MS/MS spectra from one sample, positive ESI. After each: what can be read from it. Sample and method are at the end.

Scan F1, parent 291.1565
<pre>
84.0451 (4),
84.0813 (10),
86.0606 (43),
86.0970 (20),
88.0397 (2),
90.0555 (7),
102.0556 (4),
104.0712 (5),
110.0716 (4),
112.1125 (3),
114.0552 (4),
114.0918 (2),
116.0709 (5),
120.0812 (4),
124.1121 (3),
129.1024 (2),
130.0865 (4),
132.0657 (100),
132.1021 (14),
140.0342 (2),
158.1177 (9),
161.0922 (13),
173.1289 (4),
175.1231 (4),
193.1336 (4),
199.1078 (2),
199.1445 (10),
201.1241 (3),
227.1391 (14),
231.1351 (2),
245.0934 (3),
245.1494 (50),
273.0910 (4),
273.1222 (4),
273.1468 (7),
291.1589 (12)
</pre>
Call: Likely formula C12H22N2O6 ([M+H]+, ion C12H23N2O6+). Likely class: Carboxylic acids and derivatives. Confidence 0.96. RT 128 s.
Peaks:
84.0451: C4H6NO+
84.0813: C5H10N+
86.0606: C4H8NO+
86.0970: C5H12N+
90.0555: C3H8NO2+
102.0556: C4H8NO2+
104.0712: C4H10NO2+
116.0709: C5H10NO2+
132.0657: C5H10NO3+
132.1021: C6H14NO2+
158.1177: C8H16NO2+
161.0922: C6H13N2O3+
175.1231: C11H15N2+
199.1445: C10H19N2O2+ (loss of C2H4O4)
227.1391: C11H19N2O3+ (loss of CH2O2 + H2O)
245.1494: C11H21N2O4+ (loss of CH2O2)
291.1589: precursor

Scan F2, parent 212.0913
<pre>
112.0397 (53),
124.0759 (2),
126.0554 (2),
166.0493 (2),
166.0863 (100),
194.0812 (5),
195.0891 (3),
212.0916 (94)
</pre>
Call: Likely formula C10H13NO4 ([M+H]+, ion C10H14NO4+). Confidence 0.97. RT 130 s.
Peaks:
112.0397: C5H6NO2+
166.0863: C9H12NO2+ (loss of CH2O2)
194.0812: C10H12NO3+ (loss of H2O)
212.0916: precursor

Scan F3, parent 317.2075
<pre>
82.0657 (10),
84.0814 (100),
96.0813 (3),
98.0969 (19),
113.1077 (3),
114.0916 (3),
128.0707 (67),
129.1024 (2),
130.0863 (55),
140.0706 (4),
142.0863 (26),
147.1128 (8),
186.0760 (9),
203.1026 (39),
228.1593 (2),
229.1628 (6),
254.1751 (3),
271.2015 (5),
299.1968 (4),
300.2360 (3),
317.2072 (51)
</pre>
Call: Likely formula C15H28N2O5 ([M+H]+, ion C15H29N2O5+). Confidence 0.87. RT 139 s.
Peaks:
82.0657: C5H8N+
84.0814: C5H10N+
98.0969: C6H12N+
128.0707: C6H10NO2+
130.0863: C6H12NO2+
142.0863: C7H12NO2+
147.1128: C6H15N2O2+
186.0760: C8H12NO4+
203.1026: C8H15N2O4+
271.2015: C14H27N2O3+ (loss of CH2O2)
317.2072: precursor

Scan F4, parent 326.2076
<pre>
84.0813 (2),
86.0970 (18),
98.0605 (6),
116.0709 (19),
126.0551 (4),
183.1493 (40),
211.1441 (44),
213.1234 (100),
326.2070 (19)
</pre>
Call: Likely formula C16H27N3O4 ([M+H]+, ion C16H28N3O4+). Confidence 0.98. RT 141 s.
Peaks:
86.0970: C5H12N+
98.0605: C5H8NO+
116.0709: C5H10NO2+
126.0551: C6H8NO2+
183.1493: C10H19N2O+
211.1441: C11H19N2O2+
213.1234: C10H17N2O3+
326.2070: precursor
Candidates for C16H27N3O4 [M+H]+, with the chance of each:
Ile-Pro-Pro, CCC(C)C(N)C(=O)N1CCCC1C(=O)N1CCCC1C(=O)O: 0.47
Leu-Pro-Pro, CC(C)CC(N)C(=O)N1CCCC1C(=O)N1CCCC1C(=O)O: 0.32
something else: 0.21

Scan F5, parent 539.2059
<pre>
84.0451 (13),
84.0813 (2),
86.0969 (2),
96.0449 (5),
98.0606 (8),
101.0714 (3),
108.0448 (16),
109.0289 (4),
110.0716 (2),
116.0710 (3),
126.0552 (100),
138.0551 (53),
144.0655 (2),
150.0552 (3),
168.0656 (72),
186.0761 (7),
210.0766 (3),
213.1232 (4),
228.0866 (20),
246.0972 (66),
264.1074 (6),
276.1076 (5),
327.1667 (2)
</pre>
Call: [M+H]+ of C21H34N2O14. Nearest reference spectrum (DAG)(NAM)-None, CC(=O)NC1C(OC2C(CO)OC(O)C(NC(C)=O)C2OC(C)C(=O)O)OC(COC(C)=O)C(O)C1O; the fit is partial, so an isomer is as likely. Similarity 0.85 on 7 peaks. RT 144 s.
Peaks:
84.0451: C4H6NO+
108.0448: C6H6NO+
126.0552: C6H8NO2+
138.0551: C7H8NO2+
168.0656: C8H10NO3+
228.0866: C10H14NO5+
246.0972: C10H16NO6+

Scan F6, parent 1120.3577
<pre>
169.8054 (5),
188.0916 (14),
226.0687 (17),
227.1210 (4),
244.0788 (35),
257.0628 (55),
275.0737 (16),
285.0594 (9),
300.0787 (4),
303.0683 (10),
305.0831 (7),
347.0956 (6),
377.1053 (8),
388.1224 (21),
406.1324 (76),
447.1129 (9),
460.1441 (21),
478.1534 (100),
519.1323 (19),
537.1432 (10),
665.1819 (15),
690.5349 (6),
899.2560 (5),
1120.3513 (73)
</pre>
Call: No annotation. RT 147 s.

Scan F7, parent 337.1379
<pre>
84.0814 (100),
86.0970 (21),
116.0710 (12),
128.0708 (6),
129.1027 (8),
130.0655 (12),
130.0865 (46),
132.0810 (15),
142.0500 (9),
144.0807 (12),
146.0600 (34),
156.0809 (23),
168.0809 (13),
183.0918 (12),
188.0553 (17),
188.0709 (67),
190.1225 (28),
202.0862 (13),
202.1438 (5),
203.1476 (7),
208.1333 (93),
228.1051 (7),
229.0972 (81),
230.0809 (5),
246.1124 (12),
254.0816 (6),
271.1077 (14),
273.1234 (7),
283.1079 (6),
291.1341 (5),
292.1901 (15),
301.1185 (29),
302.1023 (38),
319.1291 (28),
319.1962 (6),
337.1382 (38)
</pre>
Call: Likely formula C16H20N2O6 ([M+H]+, ion C16H21N2O6+). Confidence 0.94. RT 148 s.
Peaks:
84.0814: C5H10N+
86.0970: C5H12N+
116.0710: C5H10NO2+
128.0708: C6H10NO2+
129.1027: C6H13N2O+
130.0655: C9H8N+
130.0865: C6H12NO2+
132.0810: C9H10N+
142.0500: C6H8NO3+
144.0807: C10H10N+
146.0600: C9H8NO+
156.0809: C11H10N+
168.0809: C12H10N+
183.0918: C12H11N2+
188.0553: C7H10NO5+
188.0709: C11H10NO2+
190.1225: C12H16NO+
202.0862: C12H12NO2+
208.1333: C12H18NO2+
229.0972: C13H13N2O2+
230.0809: C13H12NO3+
246.1124: C14H16NO3+ (loss of C2H5NO3)
254.0816: C15H12NO3+ (loss of CH9NO3)
271.1077: C15H15N2O3+ (loss of CH6O3)
273.1234: C15H17N2O3+ (loss of CH2O2 + H2O)
283.1079: C16H15N2O3+ (loss of 3 H2O)
291.1341: C15H19N2O4+ (loss of CH2O2)
301.1185: C16H17N2O4+ (loss of 2 H2O)
302.1023: C16H16NO5+ (loss of H2O + NH3)
319.1291: C16H19N2O5+ (loss of H2O)
337.1382: precursor
Candidates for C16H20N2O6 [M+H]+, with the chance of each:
NC(Cc1cn(C2OCC(O)C(O)C2O)c2ccccc12)C(=O)O: 0.08
NC(Cc1c(C2OCC(O)C(O)C2O)[nH]c2ccccc12)C(=O)O: 0.08
NC(Cc1cn(C2OC(CO)C(O)C2O)c2ccccc12)C(=O)O (in silico): 0.05
O=C(O)C1Cc2c([nH]c3ccccc23)C(C(O)C(O)C(O)CO)N1: 0.05
something else: 0.74

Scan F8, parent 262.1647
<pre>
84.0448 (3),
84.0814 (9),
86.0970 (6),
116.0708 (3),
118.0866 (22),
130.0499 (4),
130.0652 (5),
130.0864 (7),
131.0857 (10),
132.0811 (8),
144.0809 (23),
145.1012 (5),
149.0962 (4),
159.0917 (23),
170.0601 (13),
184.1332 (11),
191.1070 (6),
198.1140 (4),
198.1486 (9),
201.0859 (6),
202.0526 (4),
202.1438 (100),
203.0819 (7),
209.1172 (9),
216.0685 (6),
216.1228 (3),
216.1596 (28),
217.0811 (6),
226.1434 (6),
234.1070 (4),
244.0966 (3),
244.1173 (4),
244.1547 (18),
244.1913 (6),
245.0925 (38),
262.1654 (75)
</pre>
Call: Composition C12H24NO5+; not identified further. Confidence 0.98. RT 149 s.
Peaks:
84.0814: C5H10N+
86.0970: C5H12N+
118.0866: C5H12NO2+
130.0652: C9H8N+
130.0864: C6H12NO2+
131.0857: C10H11+
132.0811: C9H10N+
144.0809: C10H10N+
145.1012: C11H13+
184.1332: C10H18NO2+ (loss of C2H6O3)
191.1070: C12H15O2+ (loss of H9NO3)
198.1486: C11H20NO2+ (loss of CH2O2 + H2O)
202.1438: C10H20NO3+ (loss of C2H4O2)
209.1172: C12H17O3+ (loss of 2 H2O + NH3)
216.1596: C11H22NO3+ (loss of CH2O2)
226.1434: C12H20NO3+ (loss of 2 H2O)
244.1547: C12H22NO4+ (loss of H2O)
262.1654: precursor

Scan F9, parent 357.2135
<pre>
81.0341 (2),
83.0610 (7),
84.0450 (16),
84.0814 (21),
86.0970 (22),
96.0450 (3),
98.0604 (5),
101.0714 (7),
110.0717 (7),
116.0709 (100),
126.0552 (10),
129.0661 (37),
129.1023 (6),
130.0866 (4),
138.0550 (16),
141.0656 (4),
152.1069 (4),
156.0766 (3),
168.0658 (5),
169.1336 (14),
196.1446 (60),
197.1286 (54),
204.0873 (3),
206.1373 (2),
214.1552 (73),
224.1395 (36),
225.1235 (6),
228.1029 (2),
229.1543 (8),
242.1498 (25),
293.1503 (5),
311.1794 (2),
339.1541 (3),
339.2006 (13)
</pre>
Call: Likely formula C16H28N4O5 ([M+H]+, ion C16H29N4O5+). Likely class: Carboxylic acids and derivatives. Confidence 0.98. RT 157 s.
Peaks:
83.0610: C4H7N2+
84.0450: C4H6NO+
84.0814: C5H10N+
86.0970: C5H12N+
98.0604: C5H8NO+
101.0714: C4H9N2O+
110.0717: C5H8N3+
116.0709: C5H10NO2+
126.0552: C6H8NO2+
129.0661: C5H9N2O2+
129.1023: C6H13N2O+
138.0550: C7H8NO2+
168.0658: C8H10NO3+
169.1336: C9H17N2O+
196.1446: C10H18N3O+
197.1286: C10H17N2O2+
214.1552: C10H20N3O2+
224.1395: C11H18N3O2+
225.1235: C11H17N2O3+
229.1543: C11H21N2O3+
242.1498: C11H20N3O3+
293.1503: C15H21N2O4+ (loss of CH8N2O)
Candidates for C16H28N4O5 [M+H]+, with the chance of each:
Gln-Leu-Pro, CC(C)CC(NC(=O)C(N)CCC(N)=O)C(=O)N1CCCC1C(=O)O: 0.46
Gln-Ile-Pro, CCC(C)C(NC(=O)C(N)CCC(N)=O)C(=O)N1CCCC1C(=O)O: 0.12
something else: 0.42

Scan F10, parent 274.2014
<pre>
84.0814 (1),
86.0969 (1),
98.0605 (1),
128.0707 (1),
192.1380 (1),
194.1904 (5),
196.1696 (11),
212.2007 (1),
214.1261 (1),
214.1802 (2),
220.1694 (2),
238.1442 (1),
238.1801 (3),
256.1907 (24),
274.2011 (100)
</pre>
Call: Likely formula C14H27NO4 ([M+H]+, ion C14H28NO4+). Confidence 0.94. RT 157 s.
Peaks:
194.1904: C13H24N+ (loss of CH4O4)
196.1696: C12H22NO+ (loss of C2H6O3)
212.2007: C13H26NO+ (loss of CH2O3)
214.1802: C12H24NO2+ (loss of C2H4O2)
220.1694: C14H22NO+ (loss of 3 H2O)
238.1801: C14H24NO2+ (loss of 2 H2O)
256.1907: C14H26NO3+ (loss of H2O)
274.2011: precursor

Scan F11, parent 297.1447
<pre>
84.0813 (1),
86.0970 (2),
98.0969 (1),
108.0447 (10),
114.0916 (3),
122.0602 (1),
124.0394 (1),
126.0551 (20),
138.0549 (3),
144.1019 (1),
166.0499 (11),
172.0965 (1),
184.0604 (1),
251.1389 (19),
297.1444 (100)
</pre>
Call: Likely formula C14H20N2O5 ([M+H]+, ion C14H21N2O5+). Likely class: Carboxylic acids and derivatives. Confidence 0.95. RT 158 s.
Peaks:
84.0813: C5H10N+
86.0970: C5H12N+
108.0447: C6H6NO+
114.0916: C6H12NO+
122.0602: C7H8NO+
124.0394: C6H6NO2+
126.0551: C6H8NO2+
138.0549: C7H8NO2+
144.1019: C7H14NO2+
166.0499: C8H8NO3+
184.0604: C8H10NO4+
251.1389: C13H19N2O3+ (loss of CH2O2)
297.1444: precursor

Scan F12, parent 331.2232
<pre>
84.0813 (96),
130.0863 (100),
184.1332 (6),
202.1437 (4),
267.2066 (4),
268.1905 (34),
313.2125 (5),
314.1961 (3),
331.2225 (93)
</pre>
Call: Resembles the [M+H]+ spectrum of Lys-C8:0 (CCCCCCCC(=O)NC(CCCCN)C(=O)O, m/z 273.2173); the precursor differs by +C2H2O2. Formula C16H30N2O5, [M+H]+. The link is tentative. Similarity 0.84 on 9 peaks. RT 158 s.
Peaks:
84.0813: C5H10N+
130.0863: C6H12NO2+
184.1332: C10H18NO2+
202.1437: C10H20NO3+
268.1905: C15H26NO3+ (loss of CH5NO2)
313.2125: C16H29N2O4+ (loss of H2O)
314.1961: C16H28NO5+ (loss of NH3)
331.2225: precursor

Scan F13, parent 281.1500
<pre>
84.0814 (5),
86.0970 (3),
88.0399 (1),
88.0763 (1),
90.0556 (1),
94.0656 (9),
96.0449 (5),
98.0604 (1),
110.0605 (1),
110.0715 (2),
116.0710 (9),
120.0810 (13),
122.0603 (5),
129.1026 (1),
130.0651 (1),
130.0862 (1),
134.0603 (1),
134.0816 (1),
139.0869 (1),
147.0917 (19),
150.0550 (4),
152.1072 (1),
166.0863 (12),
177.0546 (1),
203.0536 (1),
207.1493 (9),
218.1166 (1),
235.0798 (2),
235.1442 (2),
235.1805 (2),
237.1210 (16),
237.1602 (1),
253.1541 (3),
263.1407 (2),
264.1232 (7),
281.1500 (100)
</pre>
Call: Composition C14H21N2O4+; not identified further. Likely class: Carboxylic acids and derivatives. Confidence 0.96. RT 161 s.
Peaks:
84.0814: C5H10N+
86.0970: C5H12N+
88.0399: C3H6NO2+
88.0763: C4H10NO+
90.0556: C3H8NO2+
94.0656: C6H8N+
96.0449: C5H6NO+
98.0604: C5H8NO+
110.0605: C6H8NO+
116.0710: C5H10NO2+
120.0810: C8H10N+
122.0603: C7H8NO+
129.1026: C6H13N2O+
130.0651: C9H8N+
130.0862: C6H12NO2+
134.0603: C8H8NO+
134.0816: C5H12NO3+
139.0869: C7H11N2O+
147.0917: C9H11N2+
150.0550: C8H8NO2+
152.1072: C9H14NO+
166.0863: C9H12NO2+
177.0546: C10H9O3+
207.1493: C12H19N2O+ (loss of C2H2O3)
235.1442: C13H19N2O2+ (loss of CH2O2)
237.1602: C13H21N2O2+ (loss of CO2)
253.1541: C13H21N2O3+ (loss of CO)
264.1232: C14H18NO4+ (loss of NH3)
281.1500: precursor
Candidates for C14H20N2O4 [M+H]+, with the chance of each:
NCCCC(NC(Cc1ccccc1)C(=O)O)C(=O)O: 0.10
CCC(C)C(N=Cc1c(CO)cnc(C)c1O)C(=O)O: 0.05
something else: 0.85

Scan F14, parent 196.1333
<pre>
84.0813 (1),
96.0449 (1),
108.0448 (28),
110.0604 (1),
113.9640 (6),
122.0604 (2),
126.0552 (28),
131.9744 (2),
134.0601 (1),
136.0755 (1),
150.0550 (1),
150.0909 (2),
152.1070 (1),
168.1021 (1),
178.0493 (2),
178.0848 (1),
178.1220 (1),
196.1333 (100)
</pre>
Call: Composition C11H18NO2+; not identified further. Confidence 1.00. RT 164 s.
Peaks:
108.0448: C6H6NO+ (loss of C5H12O)
122.0604: C7H8NO+ (loss of C4H10O)
126.0552: C6H8NO2+ (loss of C5H10)
150.0909: C9H12NO+ (loss of C2H6O)
196.1333: precursor

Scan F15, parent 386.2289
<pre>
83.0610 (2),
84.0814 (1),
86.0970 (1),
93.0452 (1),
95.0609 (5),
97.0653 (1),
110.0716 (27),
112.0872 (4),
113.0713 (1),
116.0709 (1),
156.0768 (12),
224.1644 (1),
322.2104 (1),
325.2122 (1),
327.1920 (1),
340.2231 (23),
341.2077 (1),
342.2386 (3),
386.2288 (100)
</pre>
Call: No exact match. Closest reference: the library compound, CCCCCC(C)NC(Cc1cnc[nH]1)C(=O)O ([M+H]+ 254.1863), shifted by +132.0423 (+C5H8O4). Likely C18H31N3O6, observed as [M+H]+. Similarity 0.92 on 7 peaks. RT 168 s.
Peaks:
83.0610: C4H7N2+
93.0452: C5H5N2+
95.0609: C5H7N2+
110.0716: C5H8N3+
112.0872: C5H10N3+
156.0768: C6H10N3O2+
340.2231: C17H30N3O4+ (loss of CH2O2)
342.2386: C17H32N3O4+ (loss of CO2)
386.2288: precursor

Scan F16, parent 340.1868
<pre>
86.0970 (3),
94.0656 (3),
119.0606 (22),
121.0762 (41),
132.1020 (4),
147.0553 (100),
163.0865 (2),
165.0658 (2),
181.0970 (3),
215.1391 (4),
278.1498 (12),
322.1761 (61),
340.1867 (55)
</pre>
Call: Likely formula C16H25N3O5 ([M+H]+, ion C16H26N3O5+). Likely class: Carboxylic acids and derivatives. Confidence 0.87. RT 168 s.
Peaks:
119.0606: C7H7N2+
121.0762: C7H9N2+
147.0553: C8H7N2O+
278.1498: C14H20N3O3+ (loss of C2H6O2)
322.1761: C16H24N3O4+ (loss of H2O)
340.1867: precursor

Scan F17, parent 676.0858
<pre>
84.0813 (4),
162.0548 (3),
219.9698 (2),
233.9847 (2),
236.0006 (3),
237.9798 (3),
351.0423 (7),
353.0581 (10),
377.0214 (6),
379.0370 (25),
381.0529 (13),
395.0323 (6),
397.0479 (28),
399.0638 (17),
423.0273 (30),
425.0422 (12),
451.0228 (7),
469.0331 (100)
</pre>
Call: No annotation. RT 171 s.

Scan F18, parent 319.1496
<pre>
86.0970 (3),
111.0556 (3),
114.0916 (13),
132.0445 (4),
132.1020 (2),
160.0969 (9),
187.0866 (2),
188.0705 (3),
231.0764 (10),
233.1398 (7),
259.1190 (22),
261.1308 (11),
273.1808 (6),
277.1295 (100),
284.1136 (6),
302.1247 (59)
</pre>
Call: Unassigned. RT 173 s.

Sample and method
Organism or sample type: Mus musculus
Instrument: Q Exactive
Study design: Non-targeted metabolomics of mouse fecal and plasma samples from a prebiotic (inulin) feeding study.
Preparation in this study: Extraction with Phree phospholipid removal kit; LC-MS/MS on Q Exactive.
Treatment: inulin prebiotic
Material: feces
Extract: Phree phospholipid removal kit
Title: Plasma and Fecal Samples
MassIVE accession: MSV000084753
